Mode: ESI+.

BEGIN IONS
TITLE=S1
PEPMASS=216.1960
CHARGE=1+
69.0703 24 C5H9+
72.0810 63
80.9481 63
81.0701 48 C6H9+
83.0857 46 C6H11+
86.0966 43
91.8895 21
95.0856 32 C7H11+
97.0649 42 C6H9O+
97.1013 40 C7H13+
107.0858 27 C8H11+
111.0442 26
111.0807 23 C7H11O+
121.1015 37 C9H13+
123.0807 28
124.0841 33
125.0965 28
155.0704 34
163.1481 100 C12H19+
173.0811 39
181.1588 42 C12H21O+
198.1496 24
END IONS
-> Composition C12H26NO2+; not identified further. It comes off at 3.6 min.

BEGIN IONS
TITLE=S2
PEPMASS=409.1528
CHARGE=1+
142.0655 5 C10H8N+
165.0105 7 C9H6ClO+
170.0603 28 C11H8NO+
178.0424 4 C10H9ClN+
202.0870 5 C12H12NO2+
206.0371 53 C11H9ClNO+
207.0407 5
208.0349 8
208.0610 13 C10H10NO4+
213.0789 5 C10H14ClN2O+
220.0526 30 C12H11ClNO+
222.0495 6
230.0816 7 C13H12NO3+
238.0632 100 C12H13ClNO2+
239.0665 11
240.0602 19
248.0479 14 C13H11ClNO2+
294.0894 44 C15H17ClNO3+
295.0934 7
296.0868 8
334.0844 5 C17H17ClNO4+ from *C1=C(C(=O)OCC)C(c2ccccc2Cl)C(C(=O)OC)=C(C)N1
377.1266 6 C19H22ClN2O4+
END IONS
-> C20H25ClN2O5, seen as [M+H]+; assigned to amlodipine, CCOC(=O)C1=C(COCCN)NC(C)=C(C(=O)OC)C1c1ccccc1Cl. It comes off at 3.7 min.
Candidates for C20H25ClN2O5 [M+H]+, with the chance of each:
  amlodipine, CCOC(=O)C1=C(COCCN)NC(C)=C(C(=O)OC)C1c1ccccc1Cl 0.99
  not listed 0.01

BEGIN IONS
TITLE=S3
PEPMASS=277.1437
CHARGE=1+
80.9480 19
81.0700 11 C6H9+
86.0966 13
93.0699 15 C7H9+
105.0185 9 C3H5O4+
115.0756 9 C6H11O2+
129.0185 15 C5H5O4+
133.0500 17 C5H9O4+
139.0756 9 C8H11O2+
149.1326 11 C11H17+
157.0496 100 C7H9O4+
158.0531 11
164.9304 9
165.0911 19 C10H13O2+
189.0915 11 C12H13O2+
215.1071 10 C14H15O2+
217.1221 14 C14H17O2+
231.1382 56 C15H19O2+
232.1413 9
241.1222 17 C16H17O2+
259.1326 33 C16H19O3+
277.1428 15 precursor
END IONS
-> The ion is best explained as C16H21O4+. It comes off at 3.7 min.

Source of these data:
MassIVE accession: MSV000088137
